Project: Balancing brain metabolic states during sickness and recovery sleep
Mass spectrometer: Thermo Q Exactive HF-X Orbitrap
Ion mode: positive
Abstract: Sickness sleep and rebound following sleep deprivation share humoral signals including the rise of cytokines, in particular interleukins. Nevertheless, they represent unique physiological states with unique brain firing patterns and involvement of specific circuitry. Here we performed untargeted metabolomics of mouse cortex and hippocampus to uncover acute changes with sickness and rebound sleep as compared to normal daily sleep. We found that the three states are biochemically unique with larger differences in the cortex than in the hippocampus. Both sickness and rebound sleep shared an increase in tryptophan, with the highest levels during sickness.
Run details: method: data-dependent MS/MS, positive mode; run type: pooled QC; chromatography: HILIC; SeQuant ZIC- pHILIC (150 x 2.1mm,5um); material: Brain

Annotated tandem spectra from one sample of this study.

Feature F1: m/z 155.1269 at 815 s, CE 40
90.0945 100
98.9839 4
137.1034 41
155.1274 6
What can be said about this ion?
No confident match or formula.

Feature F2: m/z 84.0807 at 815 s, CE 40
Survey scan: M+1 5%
50.0642 1
56.0496 13 C3H6N+ (loss of C2H4)
67.0541 2 C5H7+ (loss of NH3)
84.0807 100 precursor
Best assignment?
Composition C5H10N+; not identified further. Possibly formed in the source.

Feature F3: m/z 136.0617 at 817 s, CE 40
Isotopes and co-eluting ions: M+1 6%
54.9215 1
94.0398 2 C4H4N3+ (loss of CH2N2)
109.0104 3
119.0350 5 C5H3N4+ (loss of NH3)
119.0604 1
119.1245 1
136.0616 100 precursor
Which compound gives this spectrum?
Composition C5H6N5+; not identified further.

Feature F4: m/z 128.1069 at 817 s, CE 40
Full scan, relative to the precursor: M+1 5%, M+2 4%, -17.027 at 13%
55.0544 4 C4H7+ (loss of C3H7NO)
57.0448 3
58.0653 7 C3H8N+ (loss of C4H6O)
60.0444 20 C2H6NO+ (loss of C5H8)
69.0698 23 C5H9+ (loss of C2H5NO)
82.0650 31 C5H8N+ (loss of C2H6O)
100.0757 6 C5H10NO+ (loss of C2H4)
128.1068 100 precursor
Best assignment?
Composition C7H14NO+; not identified further.

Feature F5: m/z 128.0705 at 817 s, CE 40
55.0543 14 C4H7+ (loss of C2H3NO2)
57.0448 6
58.0652 21 C3H8N+ (loss of C3H2O2)
60.0444 77 C2H6NO+ (loss of C4H4O)
67.9979 3
69.0698 71 C5H9+ (loss of CHNO2)
82.0650 100 C5H8N+ (loss of CH2O2)
100.0759 19 C5H10NO+ (loss of CO)
107.9139 3
128.0705 60 precursor
Identity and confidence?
Composition C6H10NO2+; not identified further.

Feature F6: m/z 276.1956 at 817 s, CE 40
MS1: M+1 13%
57.0700 13 C4H9+
98.9841 8
151.1319 3
161.0951 9 C11H13O+ (loss of C6H13NO)
177.1264 11 C12H17O+ (loss of C5H9NO)
178.1226 7 C11H16NO+ (loss of C6H10O)
178.9506 6
217.1583 5 C15H21O+ (loss of C2H5NO)
233.1903 16 C16H25O+ (loss of HNCO)
234.1846 100 C15H24NO+ (loss of C2H2O)
252.8965 11
258.9153 6
270.9067 14
276.1948 35 precursor
What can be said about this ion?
Composition C17H26NO2+; not identified further.

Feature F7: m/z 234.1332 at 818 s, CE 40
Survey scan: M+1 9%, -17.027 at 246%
55.0545 5 C4H7+ (loss of C6H13NO5)
71.9972 3
83.0490 6 C5H7O+ (loss of C5H13NO4)
89.0593 6 C4H9O2+ (loss of C6H11NO3)
101.0595 7 C5H9O2+ (loss of C5H11NO3)
111.0438 25 C6H7O2+ (loss of C4H13NO3)
127.0747 4 C7H11O2+ (loss of C3H9NO3)
129.0543 4 C6H9O3+ (loss of C4H11NO2)
144.9922 4
155.0702 35 C8H11O3+ (loss of C2H9NO2)
173.0807 35 C8H13O4+ (loss of C2H7NO)
178.1220 5
199.0951 4
217.1067 100 C10H17O5+ (loss of NH3)
Which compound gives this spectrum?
Composition C10H20NO5+; not identified further.

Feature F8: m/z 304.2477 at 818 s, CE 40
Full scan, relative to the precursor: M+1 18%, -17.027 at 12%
55.0544 6 C4H7+
69.0698 62 C5H9+
111.1166 100 C8H15+ (loss of C8H19NO4)
129.8415 4
199.1694 28 C12H23O2+ (loss of C4H11NO2)
Identity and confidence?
Composition C16H34NO4+; not identified further. Likely class: Carboxylic acids and derivatives.

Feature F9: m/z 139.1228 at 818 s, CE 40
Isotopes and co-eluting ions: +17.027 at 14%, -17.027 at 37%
69.0333 7
69.0696 2 C5H9+ (loss of C3H6N2)
70.0651 3 C4H8N+ (loss of C4H7N)
79.0541 4 C6H7+ (loss of C2H8N2)
83.0484 2
93.0694 5 C7H9+ (loss of CH6N2)
95.0850 2 C7H11+ (loss of CH4N2)
97.0645 4
98.0963 3 C6H12N+ (loss of C2H3N)
111.0915 19 C6H11N2+ (loss of C2H4)
121.0391 4
121.1008 6
122.0716 2
139.1226 100 precursor
Annotation?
Composition C8H15N2+; not identified further.

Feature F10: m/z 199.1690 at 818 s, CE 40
55.0543 13 C4H7+ (loss of C8H16O2)
69.0698 100 C5H9+ (loss of C7H14O2)
71.0493 5 C4H7O+ (loss of C8H16O)
83.0853 8 C6H11+ (loss of C6H12O2)
111.1167 68 C8H15+ (loss of C4H8O2)
116.9616 6
158.9602 19
180.9418 25
199.1668 4 precursor
Identity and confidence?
Composition C12H23O2+; not identified further. Possibly formed in the source.

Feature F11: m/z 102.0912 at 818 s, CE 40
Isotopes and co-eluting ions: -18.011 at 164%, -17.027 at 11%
56.0497 3 C3H6N+ (loss of C2H6O)
57.0704 2 C4H9+ (loss of CH3NO)
58.0653 4 C3H8N+ (loss of C2H4O)
60.0445 3 C2H6NO+ (loss of C3H6)
60.0809 5 C3H10N+ (loss of C2H2O)
74.0599 26 C3H8NO+ (loss of C2H4)
74.0963 9 C4H12N+ (loss of CO)
85.0646 9 C5H9O+ (loss of NH3)
102.0912 100 precursor
What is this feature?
Composition C5H12NO+; not identified further.

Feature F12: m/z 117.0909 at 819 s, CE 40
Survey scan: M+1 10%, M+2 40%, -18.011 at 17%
59.0492 100 C3H7O+ (loss of C3H6O)
72.0446 16
75.9351 12
76.0335 14
Identity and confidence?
Composition C6H13O2+; not identified further.

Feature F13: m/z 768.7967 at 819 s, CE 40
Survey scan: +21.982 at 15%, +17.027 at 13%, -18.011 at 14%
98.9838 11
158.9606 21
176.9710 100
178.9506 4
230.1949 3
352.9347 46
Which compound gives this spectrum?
No confident match or formula.

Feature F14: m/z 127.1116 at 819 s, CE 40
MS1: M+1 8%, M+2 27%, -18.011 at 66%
55.0543 12 C4H7+ (loss of C4H8O)
67.0542 15 C5H7+ (loss of C3H8O)
69.0701 8 C5H9+ (loss of C3H6O)
73.0650 13 C4H9O+ (loss of C4H6)
79.0540 20 C6H7+ (loss of C2H8O)
81.0698 100 C6H9+ (loss of C2H6O)
85.0647 14 C5H9O+ (loss of C3H6)
109.0647 68
109.1011 24 C8H13+ (loss of H2O)
127.1120 16 precursor
Identity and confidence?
Ion C8H15O+, likely [M+H]+ of C8H14O; structure open.

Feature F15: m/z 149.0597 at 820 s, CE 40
65.0385 33 C5H5+ (loss of C4H4O2)
93.0334 19 C6H5O+ (loss of C3H4O)
105.0333 12 C7H5O+ (loss of C2H4O)
111.0442 11 C6H7O2+ (loss of C3H2)
121.0283 100 C7H5O2+ (loss of C2H4)
121.0392 30
149.0590 13 precursor
What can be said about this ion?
Composition C9H9O2+; not identified further.
Possible structures for C9H10O3 [M+H-H2O]+ (probability): Ethyl salicylate, CCOC(=O)c1ccccc1O (0.20) | 2-Ethoxybenzoic acid, CCOc1ccccc1C(=O)O (0.03) | not listed (0.77)

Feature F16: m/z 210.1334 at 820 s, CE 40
57.0335 5 C3H5O+ (loss of C5H15NO4)
59.0493 7 C3H7O+ (loss of C5H13NO4)
64.9830 3
70.0650 21 C4H8N+ (loss of C4H12O5)
88.0755 43 C4H10NO+ (loss of C4H10O4)
106.0861 100 C4H12NO2+ (loss of C4H8O3)
118.0858 21 C5H12NO2+ (loss of C3H8O3)
123.0108 7
182.1173 7
210.1330 89 precursor
What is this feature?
Composition C8H20NO5+; not identified further. Likely class: Organonitrogen compounds.

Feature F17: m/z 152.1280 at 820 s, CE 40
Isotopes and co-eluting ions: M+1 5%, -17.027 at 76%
59.0492 100 C3H7O+ (loss of C3H11NO2)
73.0646 10 C4H9O+ (loss of C2H9NO2)
89.0599 4
117.0907 12 C6H13O2+ (loss of H2O + NH3)
135.1013 8 C6H15O3+ (loss of NH3)
Annotation?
Ion C6H18NO3+, likely [M+NH4]+ of C6H14O3; structure open. Likely class: Organooxygen compounds.

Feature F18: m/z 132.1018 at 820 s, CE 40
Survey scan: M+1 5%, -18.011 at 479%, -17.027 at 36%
70.0650 9 C4H8N+ (loss of C2H6O2)
72.0443 1
84.0806 2 C5H10N+ (loss of CH4O2)
86.0599 1
86.0965 1 C5H12N+ (loss of CH2O2)
88.0756 8 C4H10NO+ (loss of C2H4O)
90.0549 12
114.0913 20 C6H12NO+ (loss of H2O)
132.1018 100 precursor
Which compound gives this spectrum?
C6H13NO2, [M+H]+: 4-(2-Hydroxyethyl)morpholine or an isomer (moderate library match). OCCN1CCOCC1

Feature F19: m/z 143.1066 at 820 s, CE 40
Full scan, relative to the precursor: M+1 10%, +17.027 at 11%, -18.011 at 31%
55.0545 37 C4H7+ (loss of C4H8O2)
59.0493 61 C3H7O+ (loss of C5H8O)
67.0541 10 C5H7+ (loss of C3H8O2)
69.0699 13 C5H9+ (loss of C3H6O2)
71.0491 19 C4H7O+ (loss of C4H8O)
73.0650 11 C4H9O+ (loss of C4H6O)
83.0490 9 C5H7O+ (loss of C3H8O)
83.0857 23 C6H11+ (loss of C2H4O2)
84.9530 8
85.0645 13 C5H9O+ (loss of C3H6O)
97.1010 100 C7H13+ (loss of CH2O2)
107.0857 12 C8H11+ (loss of 2 H2O)
125.0959 15 C8H13O+ (loss of H2O)
143.1066 49 precursor
Identity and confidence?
Composition C8H15O2+; not identified further.

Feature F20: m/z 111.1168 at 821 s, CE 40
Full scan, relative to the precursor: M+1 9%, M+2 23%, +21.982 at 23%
55.0544 30 C4H7+ (loss of C4H8)
67.0544 5 C5H7+ (loss of C3H8)
69.0698 100 C5H9+ (loss of C3H6)
70.0653 9
83.0491 6
83.0603 12
83.0856 9 C6H11+ (loss of C2H4)
91.0542 7
93.0697 10
95.0492 5
Annotation?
Composition C8H15+; not identified further.

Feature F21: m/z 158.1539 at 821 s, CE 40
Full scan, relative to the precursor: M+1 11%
57.0700 7 C4H9+ (loss of C5H11NO)
58.0652 6 C3H8N+ (loss of C6H12O)
72.0807 2 C4H10N+ (loss of C5H10O)
75.9352 6
84.0443 1
88.0392 9
93.9462 2
99.0076 1
102.0913 27 C5H12NO+ (loss of C4H8)
112.0754 7
116.9616 5
123.1163 2 C9H15+ (loss of H2O + NH3)
134.9720 4
158.1538 100 precursor
Annotation?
Composition C9H20NO+; not identified further.

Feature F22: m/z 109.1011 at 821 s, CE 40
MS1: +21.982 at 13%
55.0543 5 C4H7+ (loss of C4H6)
64.0808 5
67.0542 70 C5H7+ (loss of C3H6)
79.0542 10 C6H7+ (loss of C2H6)
81.0697 46 C6H9+ (loss of C2H4)
91.0541 6
109.1010 100 precursor
Identity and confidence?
Composition C8H13+; not identified further.

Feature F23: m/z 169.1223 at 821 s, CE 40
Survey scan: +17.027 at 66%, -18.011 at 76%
81.0699 58 C6H9+ (loss of C4H8O2)
91.0544 29 C7H7+ (loss of C3H10O2)
93.0697 100 C7H9+ (loss of C3H8O2)
95.0855 47 C7H11+ (loss of C3H6O2)
107.0853 68 C8H11+ (loss of C2H6O2)
109.0648 48 C7H9O+ (loss of C3H8O)
109.1012 32 C8H13+ (loss of C2H4O2)
111.0803 38 C7H11O+ (loss of C3H6O)
123.0808 28 C8H11O+ (loss of C2H6O)
123.1165 78 C9H15+ (loss of CH2O2)
127.0751 22 C7H11O2+ (loss of C3H6)
133.1012 51 C10H13+ (loss of 2 H2O)
151.1112 21 C10H15O+ (loss of H2O)
169.1212 31 precursor
Identity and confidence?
Ion C10H17O2+, likely [M+H]+ of C10H16O2; structure open. Likely class: Lactones.

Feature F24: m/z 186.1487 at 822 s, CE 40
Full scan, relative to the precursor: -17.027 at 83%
72.0808 39 C4H10N+ (loss of C6H10O2)
93.0701 100 C7H9+ (loss of C3H11NO2)
107.0851 38 C8H11+ (loss of C2H9NO2)
123.1173 34 C9H15+ (loss of CH5NO2)
133.1015 64 C10H13+ (loss of 2 H2O + NH3)
160.2029 31
169.1042 26
Best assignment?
Composition C10H20NO2+; not identified further.

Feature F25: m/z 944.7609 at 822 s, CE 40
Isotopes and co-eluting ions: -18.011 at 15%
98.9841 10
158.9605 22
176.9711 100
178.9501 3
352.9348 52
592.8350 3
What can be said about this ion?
No annotation.

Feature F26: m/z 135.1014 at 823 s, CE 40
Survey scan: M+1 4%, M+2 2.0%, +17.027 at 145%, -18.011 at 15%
59.0492 92 C3H7O+ (loss of C3H8O2)
73.0646 100 C4H9O+ (loss of C2H6O2)
88.0791 46
95.0491 26
107.0490 57
107.0848 45
What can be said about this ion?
Ion C6H15O3+, likely [M+H]+ of C6H14O3; structure open. Likely class: Organooxygen compounds.

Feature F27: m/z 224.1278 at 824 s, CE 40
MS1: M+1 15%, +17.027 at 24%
58.0653 6 C3H8N+ (loss of C9H10O3)
60.0808 3 C3H10N+ (loss of C9H8O3)
79.0541 11 C6H7+ (loss of C6H11NO3)
91.0541 9 C7H7+ (loss of C5H11NO3)
93.0698 43 C7H9+ (loss of C5H9NO3)
95.0491 3 C6H7O+ (loss of C6H11NO2)
103.0544 2 C8H7+ (loss of C4H11NO3)
119.0490 7 C8H7O+ (loss of C4H11NO2)
121.0647 19 C8H9O+ (loss of C4H9NO2)
149.0235 5
150.0265 9
165.0545 32 C9H9O3+ (loss of C3H9N)
178.0584 3
224.1278 100 precursor
Which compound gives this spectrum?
Composition C12H18NO3+; not identified further.
Possible structures for C12H18NO3 [M]+ (probability): tyrosine betaine, C[N+](C)(C)C(Cc1ccc(O)cc1)C(=O)O (0.10) | C[N+](C)(C)CC(OC(=O)O)c1ccccc1 (in silico) (0.05) | not listed (0.85)

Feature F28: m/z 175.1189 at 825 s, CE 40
60.0557 46
70.0650 100 C4H8N+ (loss of C2H7N3O2)
72.0809 6 C4H10N+ (loss of C2H5N3O2)
88.0393 4
98.9843 11
112.0873 6 C5H10N3+ (loss of CH5NO2)
114.0912 18
115.0865 3
116.0705 48 C5H10NO2+ (piece *CCCC(N)C(=O)O)
119.0861 9
130.0969 22 C5H12N3O+ (loss of CH3NO)
133.1021 4
158.0925 17 C6H12N3O2+ (loss of NH3)
175.1196 89 precursor
What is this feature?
Level 2: Arginine | C6H14N4O2 | [M+H]+ | N=C(N)NCCCC(N)C(=O)O A positional isomer or stereoisomer could give the same spectrum. Compound class: Organic acids and derivatives / Carboxylic acids and derivatives.

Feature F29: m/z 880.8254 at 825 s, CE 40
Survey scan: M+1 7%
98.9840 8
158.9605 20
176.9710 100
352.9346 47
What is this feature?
Unassigned.

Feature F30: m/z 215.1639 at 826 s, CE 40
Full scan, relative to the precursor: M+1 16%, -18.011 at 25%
55.0544 9 C4H7+ (loss of C8H16O3)
57.0699 6 C4H9+ (loss of C8H14O3)
67.9380 5
71.0491 12 C4H7O+ (loss of C8H16O2)
73.0649 11 C4H9O+ (loss of C8H14O2)
91.0947 6
109.1012 18 C8H13+ (loss of C4H10O3)
125.0067 7
127.1116 100 C8H15O+ (loss of C4H8O2)
Which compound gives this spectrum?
Composition C12H23O3+; not identified further.

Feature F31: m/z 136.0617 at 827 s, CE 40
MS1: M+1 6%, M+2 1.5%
91.0837 1
94.0400 1 C4H4N3+ (loss of CH2N2)
96.9016 1
107.9432 1
109.0106 2
119.0353 4 C5H3N4+ (loss of NH3)
119.0432 1
136.0617 100 precursor
What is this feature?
Composition C5H6N5+; not identified further. Likely class: Imidazopyrimidines.

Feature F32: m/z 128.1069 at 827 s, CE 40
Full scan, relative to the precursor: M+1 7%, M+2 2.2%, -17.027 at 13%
55.0545 2 C4H7+ (loss of C3H7NO)
57.0449 3
58.0652 6 C3H8N+ (loss of C4H6O)
60.0444 19 C2H6NO+ (loss of C5H8)
69.0698 22 C5H9+ (loss of C2H5NO)
82.0650 6 C5H8N+ (loss of C2H6O)
83.0852 2 C6H11+ (loss of CH3NO)
100.0756 7 C5H10NO+ (loss of C2H4)
128.1068 100 precursor
Annotation?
Composition C7H14NO+; not identified further.

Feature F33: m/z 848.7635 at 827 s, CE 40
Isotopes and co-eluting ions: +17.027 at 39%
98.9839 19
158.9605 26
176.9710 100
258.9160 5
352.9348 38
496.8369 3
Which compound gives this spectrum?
No confident match or formula.
